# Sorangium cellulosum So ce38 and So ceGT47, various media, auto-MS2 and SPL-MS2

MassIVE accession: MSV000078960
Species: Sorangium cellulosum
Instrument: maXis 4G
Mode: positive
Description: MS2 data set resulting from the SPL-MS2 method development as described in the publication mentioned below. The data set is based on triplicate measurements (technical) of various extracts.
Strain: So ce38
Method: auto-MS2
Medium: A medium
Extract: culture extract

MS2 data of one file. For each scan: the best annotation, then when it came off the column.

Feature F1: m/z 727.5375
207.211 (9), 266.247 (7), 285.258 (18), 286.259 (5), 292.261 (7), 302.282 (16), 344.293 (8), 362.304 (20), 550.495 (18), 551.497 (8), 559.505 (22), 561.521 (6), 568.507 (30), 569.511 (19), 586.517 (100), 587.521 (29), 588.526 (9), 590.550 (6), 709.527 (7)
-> Likely formula C40H75N2O7P ([M+H]+, ion C40H76N2O7P+). Likely class: Organic phosphoric acids and derivatives. (p = 0.97). Retention time: 14.4 min.
Peaks:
207.211 C15H27+
266.247 C17H32NO+
285.258 C21H33+
302.282 C21H36N+
362.304 C23H40NO2+
568.507 C38H66NO2+
586.517 C38H68NO3+
590.550 C38H72NO3+
709.527 C40H74N2O6P+

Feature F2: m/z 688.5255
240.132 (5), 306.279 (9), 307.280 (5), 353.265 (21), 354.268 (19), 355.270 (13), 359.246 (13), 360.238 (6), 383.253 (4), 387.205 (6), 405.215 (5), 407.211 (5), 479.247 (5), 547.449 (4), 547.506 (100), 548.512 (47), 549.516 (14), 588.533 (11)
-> Likely formula C38H74NO7P ([M+H]+, ion C38H75NO7P+). (p = 0.94). Retention time: 15.9 min.
Peaks:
306.279 C20H36NO+
359.246 C22H33NO3+•
383.253 C18H40O6P+
547.449 C31H64O5P+
547.506 C36H67O3+
588.533 C38H70NO3+

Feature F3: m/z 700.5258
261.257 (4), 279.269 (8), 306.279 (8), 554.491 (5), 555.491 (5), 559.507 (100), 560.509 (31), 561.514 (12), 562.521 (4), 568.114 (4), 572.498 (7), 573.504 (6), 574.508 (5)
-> Composition C39H75NO7P+; not identified further. (p = 0.98). Retention time: 15.6 min.
Peaks:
261.257 C19H33+
279.269 C19H35O+
306.279 C20H36NO+
554.491 C37H64NO2+
555.491 C34H68O3P+
559.507 C37H67O3+
562.521 C36H68NO3+

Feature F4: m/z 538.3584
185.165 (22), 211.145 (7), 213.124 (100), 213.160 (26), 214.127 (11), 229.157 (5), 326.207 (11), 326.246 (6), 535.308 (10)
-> Likely formula C27H47N5O6 ([M+H]+, ion C27H48N5O6+). (p = 0.98). Retention time: 4.7 min.
Peaks:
185.165 C10H21N2O+
211.145 C11H19N2O2+
213.124 C10H17N2O3+
213.160 C11H21N2O2+
326.207 C16H28N3O4+

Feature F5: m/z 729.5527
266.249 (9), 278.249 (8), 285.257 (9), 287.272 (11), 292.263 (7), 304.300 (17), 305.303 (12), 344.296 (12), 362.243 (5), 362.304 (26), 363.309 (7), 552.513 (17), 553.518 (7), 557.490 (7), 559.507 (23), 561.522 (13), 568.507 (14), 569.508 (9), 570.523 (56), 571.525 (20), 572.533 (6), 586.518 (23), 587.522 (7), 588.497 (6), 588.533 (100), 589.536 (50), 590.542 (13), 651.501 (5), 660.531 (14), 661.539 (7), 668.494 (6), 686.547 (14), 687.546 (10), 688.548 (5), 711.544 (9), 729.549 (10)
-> Lipid PE-Cer 38:3;O3 (C40H77N2O7P, [M+H]+); chains and positions are not fixed. (p = 0.90). Retention time: 18.0 min.
Peaks:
266.249 C17H32NO+
278.249 C18H32NO+
285.257 C21H33+
287.272 C21H35+
292.263 C19H34NO+
304.300 C21H38N+
344.296 C23H38NO+
362.243 C18H37NO4P+
362.304 C23H40NO2+
552.513 C38H66NO+
568.507 C38H66NO2+
570.523 C38H68NO2+
586.518 C38H68NO3+
588.497 C37H66NO4+
588.533 C38H70NO3+
660.531 C37H75NO6P+
686.547 C39H77NO6P+
687.546 C38H76N2O6P+
711.544 C40H76N2O6P+
729.549 C40H78N2O7P+ precursor

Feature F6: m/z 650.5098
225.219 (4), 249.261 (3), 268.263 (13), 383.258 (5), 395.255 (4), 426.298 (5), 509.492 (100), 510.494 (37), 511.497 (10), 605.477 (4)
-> Likely formula C35H72NO7P ([M+H]+, ion C35H73NO7P+). (p = 0.99). Retention time: 17.8 min.
Peaks:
268.263 C17H34NO+
383.258 C18H40O6P+
426.298 C20H45NO6P+
509.492 C33H65O3+

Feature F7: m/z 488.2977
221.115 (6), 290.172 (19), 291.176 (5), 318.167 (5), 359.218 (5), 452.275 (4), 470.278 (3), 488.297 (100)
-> Likely formula C26H43NO6 ([M+Na]+, ion C26H43NNaO6+). (p = 0.95). Retention time: 9.3 min.
Peaks:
221.115 C11H18NaO3+
290.172 C15H25NNaO3+
318.167 C16H25NNaO4+
359.218 C20H32NaO4+
488.297 C26H43NNaO6+ precursor
Candidates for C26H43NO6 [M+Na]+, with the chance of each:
7% CCC=C(OC)C(=O)NC(C)C=C(C)C=C(C)C(O)C(O)CC(C)C1OC(=O)C(C)CC1C (in silico)
3% CCC(C=CC(N)=O)=CCCC(C)(O)CC(C)C1CC(=O)C(C)C2(CC(O)C(C)C(C)O2)O1 (in silico)
90% not listed

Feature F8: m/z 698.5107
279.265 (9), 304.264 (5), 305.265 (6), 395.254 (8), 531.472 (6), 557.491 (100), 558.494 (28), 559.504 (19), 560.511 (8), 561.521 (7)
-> Composition C39H73NO7P+; not identified further. (p = 0.96). Retention time: 20.0 min.
Peaks:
304.264 C20H34NO+
395.254 C19H40O6P+
557.491 C37H65O3+
561.521 C37H69O3+
